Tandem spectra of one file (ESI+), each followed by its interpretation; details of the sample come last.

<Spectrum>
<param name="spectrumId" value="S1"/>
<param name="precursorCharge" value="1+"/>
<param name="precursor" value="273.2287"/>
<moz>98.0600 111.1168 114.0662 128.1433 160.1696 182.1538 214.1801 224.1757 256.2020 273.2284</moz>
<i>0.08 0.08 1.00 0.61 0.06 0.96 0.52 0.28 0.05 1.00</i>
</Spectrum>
Ion C13H29N4O2+, likely [M+H]+ of C13H28N4O2; structure open. (p = 0.79). Eluted at 339 s.
Fragment ions: 273.2284: precursor | 256.2020: C13H26N3O2+ (loss of NH3) | 224.1757: C12H22N3O+ (loss of CH7NO) | 214.1801: C12H24NO2+ (loss of CH5N3) | 182.1538: C11H20NO+ (loss of C2H9N3O) | 160.1696: C9H22NO+ (loss of C4H7N3O) | 128.1433: C8H18N+ (loss of C5H11N3O2) | 114.0662: C4H8N3O+ (loss of C9H21NO) | 111.1168: C8H15+ (loss of C5H14N4O2) | 98.0600: C5H8NO+ (loss of C8H21N3O)

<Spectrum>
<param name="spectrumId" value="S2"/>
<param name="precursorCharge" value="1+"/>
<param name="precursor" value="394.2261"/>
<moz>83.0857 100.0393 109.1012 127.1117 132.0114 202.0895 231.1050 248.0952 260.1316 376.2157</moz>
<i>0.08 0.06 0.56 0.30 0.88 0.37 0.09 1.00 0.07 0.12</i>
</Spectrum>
Ion C18H36NO6S+, likely [M+H]+ of C18H35NO6S; structure open. Class: Carboxylic acids and derivatives. (p = 0.97). Eluted at 353 s.
Fragment ions: 376.2157: C18H34NO5S+ (loss of H2O) | 260.1316: C12H22NO3S+ (loss of C6H14O3) | 248.0952: C10H18NO4S+ (loss of C8H18O2) | 231.1050: C11H19O3S+ (loss of C7H17NO3) | 202.0895: C9H16NO2S+ (loss of C9H20O4) | 132.0114: C4H6NO2S+ | 127.1117: C8H15O+ | 109.1012: C8H13+ | 100.0393: C4H6NO2+ | 83.0857: C6H11+

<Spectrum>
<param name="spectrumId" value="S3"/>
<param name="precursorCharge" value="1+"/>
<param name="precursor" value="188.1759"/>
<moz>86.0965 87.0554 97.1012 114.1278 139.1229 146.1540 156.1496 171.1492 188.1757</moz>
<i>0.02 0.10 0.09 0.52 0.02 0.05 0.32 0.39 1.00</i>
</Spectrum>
Ion C9H22N3O+, likely [M+H]+ of C9H21N3O; structure open. (p = 0.99). Eluted at 320 s.
Fragment ions: 188.1757: precursor | 171.1492: C9H19N2O+ (loss of NH3) | 156.1496: C8H18N3+ (loss of CH4O) | 146.1540: C8H20NO+ (loss of CH2N2) | 139.1229: C8H15N2+ (loss of CH7NO) | 114.1278: C7H16N+ (loss of C2H6N2O) | 97.1012: C7H13+ (loss of C2H9N3O) | 87.0554: C3H7N2O+ (loss of C6H15N)

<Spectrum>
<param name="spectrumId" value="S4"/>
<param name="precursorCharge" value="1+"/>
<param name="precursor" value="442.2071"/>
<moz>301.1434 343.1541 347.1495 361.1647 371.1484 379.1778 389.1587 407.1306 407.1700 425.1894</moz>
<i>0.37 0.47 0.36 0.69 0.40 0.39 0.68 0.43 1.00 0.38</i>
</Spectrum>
Ion C21H32NO9+, likely [M+NH4]+ of C21H28O9; structure open. (p = 0.95). Eluted at 334 s.
Fragment ions: 407.1700: C21H27O8+ (loss of H2O + NH3) | 389.1587: C21H25O7+ (loss of 2 H2O + NH3) | 371.1484: C21H23O6+ (loss of H9NO3) | 361.1647: C20H25O6+ (loss of CH7NO3) | 347.1495: C19H23O6+ (loss of C2H9NO3) | 343.1541: C20H23O5+ (loss of CH9NO4) | 301.1434: C18H21O4+ (loss of C3H11NO5)

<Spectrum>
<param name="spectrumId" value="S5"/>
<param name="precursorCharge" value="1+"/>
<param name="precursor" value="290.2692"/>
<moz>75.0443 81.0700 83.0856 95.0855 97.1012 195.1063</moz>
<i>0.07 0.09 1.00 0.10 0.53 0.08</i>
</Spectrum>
Formula only (level 4): ion C16H36NO3+; adduct uncertain. Eluted at 340 s.
Fragment ions: 97.1012: C7H13+ (loss of C9H23NO3) | 95.0855: C7H11+ (loss of C9H25NO3) | 83.0856: C6H11+ | 81.0700: C6H9+ | 75.0443: C3H7O2+

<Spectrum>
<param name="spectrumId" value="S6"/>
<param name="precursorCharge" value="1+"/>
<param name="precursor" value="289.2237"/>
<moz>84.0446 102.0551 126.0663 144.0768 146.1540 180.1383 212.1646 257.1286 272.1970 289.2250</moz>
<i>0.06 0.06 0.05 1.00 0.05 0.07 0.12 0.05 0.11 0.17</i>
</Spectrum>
Ion formula probably C13H29N4O3+. (p = 0.65). Eluted at 307 s.
Fragment ions: 289.2250: precursor | 272.1970: C13H26N3O3+ (loss of NH3) | 212.1646: C12H22NO2+ (loss of CH7N3O) | 180.1383: C11H18NO+ (loss of C2H11N3O2) | 146.1540: C8H20NO+ (loss of C5H9N3O2) | 144.0768: C5H10N3O2+ (loss of C8H19NO) | 126.0663: C5H8N3O+ (loss of C8H21NO2) | 102.0551: C4H8NO2+ (loss of C9H21N3O) | 84.0446: C4H6NO+

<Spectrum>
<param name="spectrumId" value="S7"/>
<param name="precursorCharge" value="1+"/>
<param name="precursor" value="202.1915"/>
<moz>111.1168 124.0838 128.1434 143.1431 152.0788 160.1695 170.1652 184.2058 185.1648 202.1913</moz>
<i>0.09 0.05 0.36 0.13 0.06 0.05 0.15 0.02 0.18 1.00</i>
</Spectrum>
Ion C10H24N3O+, likely [M+H]+ of C10H23N3O; structure open. Class: Organonitrogen compounds. (p = 0.95). Eluted at 348 s.
Fragment ions: 202.1913: precursor | 185.1648: C10H21N2O+ (loss of NH3) | 170.1652: C9H20N3+ (loss of CH4O) | 160.1695: C9H22NO+ (loss of CH2N2) | 143.1431: C9H19O+ (loss of CH5N3) | 128.1434: C8H18N+ (loss of C2H6N2O) | 111.1168: C8H15+ (loss of C2H9N3O)

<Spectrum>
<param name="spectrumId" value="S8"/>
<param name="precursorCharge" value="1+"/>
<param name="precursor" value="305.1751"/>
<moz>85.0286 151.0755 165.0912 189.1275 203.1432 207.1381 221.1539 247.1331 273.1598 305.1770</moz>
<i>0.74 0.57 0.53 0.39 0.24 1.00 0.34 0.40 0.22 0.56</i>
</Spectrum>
Unassigned. Eluted at 316 s.

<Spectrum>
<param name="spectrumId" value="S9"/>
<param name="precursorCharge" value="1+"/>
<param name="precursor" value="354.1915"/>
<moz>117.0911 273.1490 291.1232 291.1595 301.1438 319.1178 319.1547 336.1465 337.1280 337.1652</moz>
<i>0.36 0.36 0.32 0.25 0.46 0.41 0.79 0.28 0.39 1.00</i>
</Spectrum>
Ion C18H28NO6+, likely [M+NH4]+ of C18H24O6; structure open. (p = 0.94). Eluted at 323 s.
Fragment ions: 337.1652: C18H25O6+ (loss of NH3) | 319.1547: C18H23O5+ (loss of H2O + NH3) | 301.1438: C18H21O4+ (loss of 2 H2O + NH3) | 291.1595: C17H23O4+ (loss of CH5NO2) | 291.1232: C16H19O5+ (loss of C2H9NO) | 273.1490: C17H21O3+ (loss of CH7NO3) | 117.0911: C6H13O2+

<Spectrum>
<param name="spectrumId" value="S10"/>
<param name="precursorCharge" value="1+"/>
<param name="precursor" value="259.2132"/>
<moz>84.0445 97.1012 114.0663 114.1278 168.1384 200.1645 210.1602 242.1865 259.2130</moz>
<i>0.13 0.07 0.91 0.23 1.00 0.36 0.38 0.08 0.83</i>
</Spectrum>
Ion C12H27N4O2+, likely [M+H]+ of C12H26N4O2; structure open. Class: Carboxylic acids and derivatives. (p = 0.85). Eluted at 313 s.
Fragment ions: 259.2130: precursor | 242.1865: C12H24N3O2+ (loss of NH3) | 210.1602: C11H20N3O+ (loss of CH7NO) | 200.1645: C11H22NO2+ (loss of CH5N3) | 168.1384: C10H18NO+ (loss of C2H9N3O) | 114.1278: C7H16N+ (loss of C5H11N3O2) | 114.0663: C4H8N3O+ (loss of C8H19NO) | 97.1012: C7H13+ (loss of C5H14N4O2) | 84.0445: C4H6NO+ (loss of C8H21N3O)

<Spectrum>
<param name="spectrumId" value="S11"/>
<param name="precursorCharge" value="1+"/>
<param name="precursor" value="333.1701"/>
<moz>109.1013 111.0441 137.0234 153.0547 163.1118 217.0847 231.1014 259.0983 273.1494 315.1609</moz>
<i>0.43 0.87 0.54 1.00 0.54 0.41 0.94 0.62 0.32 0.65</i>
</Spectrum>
Not annotated. Eluted at 320 s.

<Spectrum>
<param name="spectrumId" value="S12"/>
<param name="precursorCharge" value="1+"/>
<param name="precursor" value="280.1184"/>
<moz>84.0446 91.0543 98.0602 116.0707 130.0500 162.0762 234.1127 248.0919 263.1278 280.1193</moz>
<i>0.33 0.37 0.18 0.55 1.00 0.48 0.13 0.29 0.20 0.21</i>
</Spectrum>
Ion C14H18NO5+, likely [M+H]+ of C14H17NO5; structure open. Class: Carboxylic acids and derivatives. (p = 0.99). Eluted at 326 s.
Fragment ions: 280.1193: precursor | 248.0919: C13H14NO4+ (loss of CH4O) | 234.1127: C13H16NO3+ (loss of CH2O2) | 162.0762: C6H12NO4+ (loss of C8H6O) | 130.0500: C5H8NO3+ (loss of C9H10O2) | 116.0707: C5H10NO2+ (loss of C9H8O3) | 98.0602: C5H8NO+ (loss of C9H10O4) | 91.0543: C7H7+ (loss of C7H11NO5) | 84.0446: C4H6NO+ (loss of C10H12O4)
Ranked candidates for C14H17NO5 [M+H]+: 5-methoxy-5-oxo-2-[(2-phenylacetyl)amino]pentanoic acid, COC(=O)CCC(NC(=O)Cc1ccccc1)C(=O)O, p=0.10 | 2-[(2-phenylacetyl)amino]hexanedioic acid, O=C(O)CCCC(NC(=O)Cc1ccccc1)C(=O)O, p=0.06 | something else, p=0.84

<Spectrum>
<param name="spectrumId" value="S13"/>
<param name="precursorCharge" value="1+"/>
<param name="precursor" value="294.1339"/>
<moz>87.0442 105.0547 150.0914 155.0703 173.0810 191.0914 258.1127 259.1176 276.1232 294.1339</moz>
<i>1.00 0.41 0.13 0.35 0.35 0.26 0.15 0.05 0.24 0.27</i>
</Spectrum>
Ion C15H20NO5+, likely [M+H]+ of C15H19NO5; structure open. (p = 0.72). Eluted at 300 s.
Fragment ions: 294.1339: precursor | 276.1232: C15H18NO4+ (loss of H2O) | 258.1127: C15H16NO3+ (loss of 2 H2O) | 191.0914: C8H15O5+ (loss of C7H5N) | 173.0810: C8H13O4+ (loss of C7H7NO) | 155.0703: C8H11O3+ (loss of C7H9NO2) | 150.0914: C9H12NO+ (loss of C6H8O4) | 105.0547: C4H9O3+ (loss of C11H11NO2) | 87.0442: C4H7O2+

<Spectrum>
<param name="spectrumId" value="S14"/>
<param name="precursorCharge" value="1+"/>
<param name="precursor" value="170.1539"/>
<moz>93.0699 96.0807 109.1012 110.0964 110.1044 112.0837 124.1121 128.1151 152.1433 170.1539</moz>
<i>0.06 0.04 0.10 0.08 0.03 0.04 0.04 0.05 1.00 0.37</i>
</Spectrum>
Ion formula C10H20NO+; adduct and structure open. (p = 0.98). Eluted at 333 s.
Fragment ions: 170.1539: precursor | 152.1433: C10H18N+ (loss of H2O) | 124.1121: C8H14N+ (loss of C2H6O) | 110.0964: C7H12N+ (loss of C3H8O) | 109.1012: C8H13+ (loss of C2H7NO) | 96.0807: C6H10N+ (loss of C4H10O) | 93.0699: C7H9+ (loss of C3H11NO)

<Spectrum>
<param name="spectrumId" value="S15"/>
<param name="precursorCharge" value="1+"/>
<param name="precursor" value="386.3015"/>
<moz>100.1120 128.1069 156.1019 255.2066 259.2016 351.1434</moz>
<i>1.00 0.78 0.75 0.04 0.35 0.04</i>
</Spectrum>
Ion C20H40N3O4+, likely [M+H]+ of C20H39N3O4; structure open. Class: Carboxylic acids and derivatives. (p = 0.99). Eluted at 335 s.
Fragment ions: 259.2016: C13H27N2O3+ (loss of C7H13NO) | 156.1019: C8H14NO2+ | 128.1069: C7H14NO+ | 100.1120: C6H14N+

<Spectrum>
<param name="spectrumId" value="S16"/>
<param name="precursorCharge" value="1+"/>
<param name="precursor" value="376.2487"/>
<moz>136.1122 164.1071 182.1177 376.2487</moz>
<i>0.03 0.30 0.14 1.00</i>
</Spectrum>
Ion formula C22H34NO4+; adduct and structure open. (p = 0.99). Eluted at 321 s.
Fragment ions: 376.2487: precursor | 182.1177: C10H16NO2+ (loss of C12H18O2) | 164.1071: C10H14NO+ | 136.1122: C9H14N+

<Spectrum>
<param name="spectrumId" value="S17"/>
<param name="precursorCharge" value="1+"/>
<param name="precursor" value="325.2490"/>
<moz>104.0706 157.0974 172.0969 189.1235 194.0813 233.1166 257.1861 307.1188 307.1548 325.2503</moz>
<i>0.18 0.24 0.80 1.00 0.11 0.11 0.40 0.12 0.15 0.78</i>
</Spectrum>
Ion C18H33N2O3+, likely [M+H]+ of C18H32N2O3; structure open. (p = 0.96). Eluted at 322 s.
Fragment ions: 325.2503: precursor | 257.1861: C13H25N2O3+ (loss of C5H8) | 189.1235: C8H17N2O3+ (loss of C10H16) | 172.0969: C8H14NO3+ (loss of C10H19N) | 157.0974: C7H13N2O2+ (loss of C11H20O) | 104.0706: C4H10NO2+

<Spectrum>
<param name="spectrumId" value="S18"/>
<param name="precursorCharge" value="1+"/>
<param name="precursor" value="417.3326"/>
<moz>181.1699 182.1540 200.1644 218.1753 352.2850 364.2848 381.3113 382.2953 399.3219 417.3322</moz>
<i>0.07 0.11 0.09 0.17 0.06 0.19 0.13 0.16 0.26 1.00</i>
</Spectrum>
Formula C22H44N2O5 ([M+H]+), rings plus double bonds: 2. No structure assigned. Eluted at 342 s.
Fragment ions: 417.3322: precursor | 399.3219: C22H43N2O4+ (loss of H2O) | 382.2953: C22H40NO4+ (loss of H2O + NH3) | 381.3113: C22H41N2O3+ (loss of 2 H2O) | 364.2848: C22H38NO3+ (loss of 2 H2O + NH3) | 352.2850: C21H38NO3+ (loss of CH7NO2) | 218.1753: C11H24NO3+ (loss of C11H21NO2) | 200.1644: C11H22NO2+ | 182.1540: C11H20NO+ | 181.1699: C11H21N2+

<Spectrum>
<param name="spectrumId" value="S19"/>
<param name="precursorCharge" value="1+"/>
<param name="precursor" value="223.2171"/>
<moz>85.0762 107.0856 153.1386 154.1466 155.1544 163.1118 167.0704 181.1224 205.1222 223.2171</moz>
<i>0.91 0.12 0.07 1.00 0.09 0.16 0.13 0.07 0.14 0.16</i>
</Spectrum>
Ion formula C14H27N2+; adduct and structure open. (p = 0.97). Eluted at 319 s.
Fragment ions: 223.2171: precursor | 155.1544: C9H19N2+ (loss of C5H8) | 153.1386: C9H17N2+ (loss of C5H10) | 107.0856: C8H11+ (loss of C6H16N2) | 85.0762: C4H9N2+ (loss of C10H18)

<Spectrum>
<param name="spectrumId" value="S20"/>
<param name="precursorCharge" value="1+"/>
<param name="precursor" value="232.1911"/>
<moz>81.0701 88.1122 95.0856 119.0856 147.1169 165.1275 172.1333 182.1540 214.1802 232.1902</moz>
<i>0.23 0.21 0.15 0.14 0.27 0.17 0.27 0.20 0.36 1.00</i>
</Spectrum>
Ion formula C12H26NO3+; adduct and structure open. (p = 0.97). Eluted at 308 s.
Fragment ions: 232.1902: precursor | 214.1802: C12H24NO2+ (loss of H2O) | 182.1540: C11H20NO+ (loss of CH6O2) | 172.1333: C9H18NO2+ (loss of C3H8O) | 165.1275: C11H17O+ (loss of CH9NO2) | 147.1169: C11H15+ (loss of CH11NO3) | 119.0856: C9H11+ (loss of C3H15NO3) | 95.0856: C7H11+ (loss of C5H15NO3) | 88.1122: C5H14N+ (loss of C7H12O3) | 81.0701: C6H9+ (loss of C6H17NO3)

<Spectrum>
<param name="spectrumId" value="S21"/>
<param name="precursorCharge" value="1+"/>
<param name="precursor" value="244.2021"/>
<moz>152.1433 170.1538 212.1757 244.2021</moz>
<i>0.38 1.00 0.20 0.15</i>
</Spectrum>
Ion formula C12H26N3O2+; adduct and structure open. (p = 0.98). Eluted at 340 s.
Fragment ions: 244.2021: precursor | 212.1757: C11H22N3O+ (loss of CH4O) | 170.1538: C10H20NO+ (loss of C2H6N2O) | 152.1433: C10H18N+ (loss of C2H8N2O2)

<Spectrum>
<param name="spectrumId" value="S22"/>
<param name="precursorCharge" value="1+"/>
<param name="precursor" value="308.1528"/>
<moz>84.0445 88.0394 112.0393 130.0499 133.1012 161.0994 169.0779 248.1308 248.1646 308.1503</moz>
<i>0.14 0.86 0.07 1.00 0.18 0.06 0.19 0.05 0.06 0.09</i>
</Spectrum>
Level 4: C13H25NO5S | [M+H]+. Eluted at 293 s.
Fragment ions: 308.1503: precursor | 248.1308: C11H22NO3S+ (loss of C2H4O2) | 161.0994: C8H17OS+ (loss of C5H9NO4) | 133.1012: C10H13+ (loss of C3H13NO5S) | 130.0499: C5H8NO3+ (loss of C8H18O2S) | 112.0393: C5H6NO2+ (loss of C8H20O3S) | 88.0394: C3H6NO2+ | 84.0445: C4H6NO+

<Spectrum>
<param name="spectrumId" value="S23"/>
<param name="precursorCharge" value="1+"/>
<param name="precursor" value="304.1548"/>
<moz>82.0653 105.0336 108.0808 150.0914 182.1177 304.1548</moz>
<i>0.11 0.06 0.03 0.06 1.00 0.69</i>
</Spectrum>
Putatively Cocaine (C17H21NO4, [M+H]+): COC(=O)C1C(OC(=O)c2ccccc2)CC2CCC1N2C. Belongs to Benzenoids / Benzene and substituted derivatives. Eluted at 306 s.
Fragment ions: 304.1548: precursor | 182.1177: C10H16NO2+ (*C1CC2CCC(C1C(=O)OC)N2C) | 150.0914: C9H12NO+ (loss of C8H10O3) | 108.0808: C7H10N+ (loss of C10H12O4) | 105.0336: C7H5O+ benzoyl | 82.0653: C5H8N+

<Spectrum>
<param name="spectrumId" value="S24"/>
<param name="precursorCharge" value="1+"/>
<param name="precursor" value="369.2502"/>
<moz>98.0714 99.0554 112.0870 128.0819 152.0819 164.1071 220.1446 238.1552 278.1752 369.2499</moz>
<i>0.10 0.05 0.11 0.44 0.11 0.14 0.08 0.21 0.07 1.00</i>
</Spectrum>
Ion formula C18H33N4O4+; adduct and structure open. (p = 0.99). Eluted at 317 s.
Fragment ions: 369.2499: precursor | 278.1752: C16H24NO3+ (loss of C2H9N3O) | 238.1552: C12H20N3O2+ (loss of C6H13NO2) | 220.1446: C12H18N3O+ (loss of C6H15NO3) | 164.1071: C10H14NO+ | 152.0819: C7H10N3O+ | 128.0819: C5H10N3O+ | 112.0870: C5H10N3+ | 99.0554: C4H7N2O+ | 98.0714: C4H8N3+

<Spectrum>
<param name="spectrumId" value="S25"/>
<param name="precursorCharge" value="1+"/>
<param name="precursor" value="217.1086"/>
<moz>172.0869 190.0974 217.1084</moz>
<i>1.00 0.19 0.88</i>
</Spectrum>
Ion C11H13N4O+, likely [M+H]+ of C11H12N4O; structure open. (p = 0.95). Eluted at 341 s.
Fragment ions: 217.1084: precursor | 190.0974: C10H12N3O+ (loss of HCN) | 172.0869: C10H10N3+ (loss of CH3NO)

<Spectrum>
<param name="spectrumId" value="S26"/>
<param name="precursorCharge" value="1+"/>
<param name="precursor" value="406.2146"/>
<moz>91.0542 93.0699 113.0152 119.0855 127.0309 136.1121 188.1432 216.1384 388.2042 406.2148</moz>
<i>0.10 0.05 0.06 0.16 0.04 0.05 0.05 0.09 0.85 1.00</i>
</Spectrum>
Ion C23H33ClNO3+, likely [M+H]+ of C23H32ClNO3; structure open. (p = 0.91). Eluted at 336 s.
Fragment ions: 406.2148: precursor | 388.2042: C23H31ClNO2+ (loss of H2O) | 216.1384: C14H18NO+ (loss of C9H15ClO2) | 188.1432: C13H18N+ | 136.1121: C9H14N+ | 127.0309: C7H8Cl+ | 119.0855: C9H11+ | 113.0152: C6H6Cl+ | 93.0699: C7H9+ | 91.0542: C7H7+
Ranked candidates for C23H32ClNO3 [M+H]+: halichlorine, CC1C=CC(O)C=C(Cl)CCOC(=O)C2=CCC3CCCC4(CCCC14)N3C2, p=0.19 | something else, p=0.81

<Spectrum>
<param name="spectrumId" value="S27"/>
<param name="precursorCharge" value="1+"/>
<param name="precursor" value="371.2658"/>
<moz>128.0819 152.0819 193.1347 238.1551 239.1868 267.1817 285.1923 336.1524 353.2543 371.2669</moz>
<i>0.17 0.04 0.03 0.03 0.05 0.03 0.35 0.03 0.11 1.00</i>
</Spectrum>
Ion formula probably C18H35N4O4+. (p = 0.53). Eluted at 320 s.
Fragment ions: 371.2669: precursor | 353.2543: C18H33N4O3+ (loss of H2O) | 285.1923: C13H25N4O3+ (loss of C5H10O) | 267.1817: C13H23N4O2+ (loss of C5H12O2) | 239.1868: C12H23N4O+ (loss of C6H12O3) | 238.1551: C12H20N3O2+ (loss of C6H15NO2) | 152.0819: C7H10N3O+ | 128.0819: C5H10N3O+

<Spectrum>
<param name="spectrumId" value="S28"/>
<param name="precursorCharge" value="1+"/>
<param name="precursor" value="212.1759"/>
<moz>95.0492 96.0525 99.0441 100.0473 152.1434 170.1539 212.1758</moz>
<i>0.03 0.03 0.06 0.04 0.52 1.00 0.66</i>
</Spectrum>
Ion formula C11H22N3O+; adduct and structure open. (p = 0.98). Eluted at 339 s.
Fragment ions: 212.1758: precursor | 170.1539: C10H20NO+ (loss of CH2N2) | 152.1434: C10H18N+ (loss of CH4N2O)

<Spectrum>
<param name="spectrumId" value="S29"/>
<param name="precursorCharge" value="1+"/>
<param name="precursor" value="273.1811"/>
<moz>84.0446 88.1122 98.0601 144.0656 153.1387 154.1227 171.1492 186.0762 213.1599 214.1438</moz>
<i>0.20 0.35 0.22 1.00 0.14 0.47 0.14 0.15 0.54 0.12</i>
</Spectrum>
Ion C13H25N2O4+, likely [M+H]+ of C13H24N2O4; structure open. Class: Carboxylic acids and derivatives. (p = 0.99). Eluted at 318 s.
Fragment ions: 214.1438: C11H20NO3+ (loss of C2H5NO) | 213.1599: C11H21N2O2+ (loss of C2H4O2) | 186.0762: C8H12NO4+ (loss of C5H13N) | 171.1492: C9H19N2O+ (loss of C4H6O3) | 154.1227: C9H16NO+ (loss of C4H9NO3) | 153.1387: C9H17N2+ (loss of C4H8O4) | 144.0656: C6H10NO3+ (loss of C7H15NO) | 98.0601: C5H8NO+ (loss of C8H17NO3) | 88.1122: C5H14N+ (loss of C8H11NO4) | 84.0446: C4H6NO+ (loss of C9H19NO3)

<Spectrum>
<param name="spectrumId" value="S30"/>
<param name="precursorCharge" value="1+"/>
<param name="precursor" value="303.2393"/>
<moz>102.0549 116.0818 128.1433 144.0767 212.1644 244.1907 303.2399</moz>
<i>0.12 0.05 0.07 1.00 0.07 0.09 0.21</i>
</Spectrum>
Ion formula probably C14H31N4O3+. (p = 0.63). Eluted at 344 s.
Fragment ions: 303.2399: precursor | 244.1907: C13H26NO3+ (loss of CH5N3) | 212.1644: C12H22NO2+ (loss of C2H9N3O) | 144.0767: C5H10N3O2+ (loss of C9H21NO) | 128.1433: C8H18N+ (loss of C6H13N3O3) | 116.0818: C4H10N3O+ (loss of C10H21NO2) | 102.0549: C4H8NO2+

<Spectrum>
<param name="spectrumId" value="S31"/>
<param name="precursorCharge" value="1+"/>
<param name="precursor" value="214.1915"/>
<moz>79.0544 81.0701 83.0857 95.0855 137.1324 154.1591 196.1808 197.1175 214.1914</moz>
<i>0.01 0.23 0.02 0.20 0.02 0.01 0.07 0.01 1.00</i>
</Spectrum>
Ion C11H24N3O+, likely [M+H]+ of C11H23N3O; structure open. (p = 0.91). Eluted at 307 s.
Fragment ions: 214.1914: precursor | 196.1808: C11H22N3+ (loss of H2O) | 137.1324: C10H17+ (loss of CH7N3O) | 95.0855: C7H11+ (loss of C4H13N3O) | 83.0857: C6H11+ (loss of C5H13N3O) | 81.0701: C6H9+ (loss of C5H15N3O) | 79.0544: C6H7+ (loss of C5H17N3O)
Ranked candidates for C11H23N3O [M+H]+: CCCCC(O)CC=CCCNC(=N)N (in silico), p=0.08 | NC(N)=NCCCC(O)C1CCCCC1 (in silico), p=0.03 | something else, p=0.89

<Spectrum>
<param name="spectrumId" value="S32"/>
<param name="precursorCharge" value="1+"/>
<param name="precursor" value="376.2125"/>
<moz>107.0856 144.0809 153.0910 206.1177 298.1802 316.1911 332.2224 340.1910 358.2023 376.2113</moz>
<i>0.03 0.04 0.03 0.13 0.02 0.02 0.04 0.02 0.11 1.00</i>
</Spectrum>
Ion formula C21H30NO5+; adduct and structure open. (p = 1.00). Eluted at 302 s.
Fragment ions: 376.2113: precursor | 358.2023: C21H28NO4+ (loss of H2O) | 340.1910: C21H26NO3+ (loss of 2 H2O) | 332.2224: C20H30NO3+ (loss of CO2) | 316.1911: C19H26NO3+ (loss of C2H4O2) | 298.1802: C19H24NO2+ (loss of C2H6O3) | 206.1177: C12H16NO2+ (loss of C9H14O3) | 153.0910: C9H13O2+ | 144.0809: C10H10N+ | 107.0856: C8H11+

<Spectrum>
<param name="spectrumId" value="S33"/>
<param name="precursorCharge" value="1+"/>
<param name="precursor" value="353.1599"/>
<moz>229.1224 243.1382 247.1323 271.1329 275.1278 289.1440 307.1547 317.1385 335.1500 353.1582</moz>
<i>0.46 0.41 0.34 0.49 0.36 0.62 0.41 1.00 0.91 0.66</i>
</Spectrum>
Ion formula C18H25O7+; adduct and structure open. (p = 1.00). Eluted at 342 s.
Fragment ions: 353.1582: precursor | 335.1500: C18H23O6+ (loss of H2O) | 317.1385: C18H21O5+ (loss of 2 H2O) | 307.1547: C17H23O5+ (loss of CH2O2) | 289.1440: C17H21O4+ (loss of CH2O2 + H2O) | 275.1278: C16H19O4+ (loss of C2H6O3) | 271.1329: C17H19O3+ (loss of CH6O4) | 247.1323: C15H19O3+ (loss of C3H6O4) | 243.1382: C16H19O2+ (loss of C2H6O5) | 229.1224: C15H17O2+ (loss of C3H8O5)

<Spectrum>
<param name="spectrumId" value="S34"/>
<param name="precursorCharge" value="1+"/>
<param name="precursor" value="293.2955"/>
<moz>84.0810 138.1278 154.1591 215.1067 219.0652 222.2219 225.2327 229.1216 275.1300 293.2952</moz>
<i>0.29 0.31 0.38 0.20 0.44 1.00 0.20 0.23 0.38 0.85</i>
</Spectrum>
Ion formula C19H37N2+; adduct and structure open. (p = 0.93). Eluted at 297 s.
Fragment ions: 293.2952: precursor | 225.2327: C14H29N2+ (loss of C5H8) | 222.2219: C15H28N+ (loss of C4H9N) | 154.1591: C10H20N+ (loss of C9H17N) | 138.1278: C9H16N+ (loss of C10H21N) | 84.0810: C5H10N+

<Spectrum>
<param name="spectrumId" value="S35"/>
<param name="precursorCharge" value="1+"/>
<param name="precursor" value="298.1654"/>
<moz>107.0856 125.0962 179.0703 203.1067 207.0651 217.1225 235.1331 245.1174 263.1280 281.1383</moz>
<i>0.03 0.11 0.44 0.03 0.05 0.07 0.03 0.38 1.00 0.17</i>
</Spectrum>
Ion formula C15H24NO5+; adduct and structure open. (p = 1.00). Eluted at 330 s.
Fragment ions: 281.1383: C15H21O5+ (loss of NH3) | 263.1280: C15H19O4+ (loss of H2O + NH3) | 245.1174: C15H17O3+ (loss of 2 H2O + NH3) | 217.1225: C14H17O2+ (loss of CH7NO3) | 179.0703: C10H11O3+ (loss of C5H13NO2) | 125.0962: C8H13O+ (loss of C7H11NO4)

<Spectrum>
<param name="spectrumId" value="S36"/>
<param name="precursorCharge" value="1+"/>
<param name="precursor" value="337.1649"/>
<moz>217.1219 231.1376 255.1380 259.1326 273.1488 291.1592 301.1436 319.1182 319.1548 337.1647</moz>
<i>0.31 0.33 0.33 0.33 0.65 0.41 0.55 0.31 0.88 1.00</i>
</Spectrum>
Ion formula C18H25O6+; adduct and structure open. (p = 1.00). Eluted at 334 s.
Fragment ions: 337.1647: precursor | 319.1548: C18H23O5+ (loss of H2O) | 301.1436: C18H21O4+ (loss of 2 H2O) | 291.1592: C17H23O4+ (loss of CH2O2) | 273.1488: C17H21O3+ (loss of CH2O2 + H2O) | 259.1326: C16H19O3+ (loss of C2H6O3) | 255.1380: C17H19O2+ (loss of CH6O4) | 231.1376: C15H19O2+ (loss of C3H6O4) | 217.1219: C14H17O2+ (loss of C4H8O4)

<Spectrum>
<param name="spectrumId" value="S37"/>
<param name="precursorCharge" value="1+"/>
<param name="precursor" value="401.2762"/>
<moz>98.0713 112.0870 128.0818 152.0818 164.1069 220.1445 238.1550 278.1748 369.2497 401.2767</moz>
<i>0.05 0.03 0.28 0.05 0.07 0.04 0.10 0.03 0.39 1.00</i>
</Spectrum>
Ion C19H37N4O5+, likely [M+H]+ of C19H36N4O5; structure open. (p = 0.88). Eluted at 345 s.
Fragment ions: 401.2767: precursor | 369.2497: C18H33N4O4+ (loss of CH4O) | 278.1748: C16H24NO3+ (loss of C3H13N3O2) | 238.1550: C12H20N3O2+ (loss of C7H17NO3) | 220.1445: C12H18N3O+ (loss of C7H19NO4) | 164.1069: C10H14NO+ | 152.0818: C7H10N3O+ | 128.0818: C5H10N3O+ | 112.0870: C5H10N3+ | 98.0713: C4H8N3+

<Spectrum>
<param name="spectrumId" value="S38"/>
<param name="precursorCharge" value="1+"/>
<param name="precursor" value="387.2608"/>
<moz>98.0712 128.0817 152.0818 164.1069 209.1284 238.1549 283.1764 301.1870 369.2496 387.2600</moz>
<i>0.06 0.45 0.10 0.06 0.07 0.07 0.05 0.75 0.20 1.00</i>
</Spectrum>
Ion C18H35N4O5+, likely [M+H]+ of C18H34N4O5; structure open. (p = 0.95). Eluted at 306 s.
Fragment ions: 387.2600: precursor | 369.2496: C18H33N4O4+ (loss of H2O) | 301.1870: C13H25N4O4+ (loss of C5H10O) | 283.1764: C13H23N4O3+ (loss of C5H12O2) | 238.1549: C12H20N3O2+ (loss of C6H15NO3) | 209.1284: C11H17N2O2+ (loss of C7H18N2O3) | 164.1069: C10H14NO+ | 152.0818: C7H10N3O+ | 128.0817: C5H10N3O+ | 98.0712: C4H8N3+

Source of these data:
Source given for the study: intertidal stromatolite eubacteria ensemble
Acquired on: Q Exactive
Material: pool water (dissolved organic matter)
Method: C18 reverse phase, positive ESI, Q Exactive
Setting: marine water
Site: S9
Data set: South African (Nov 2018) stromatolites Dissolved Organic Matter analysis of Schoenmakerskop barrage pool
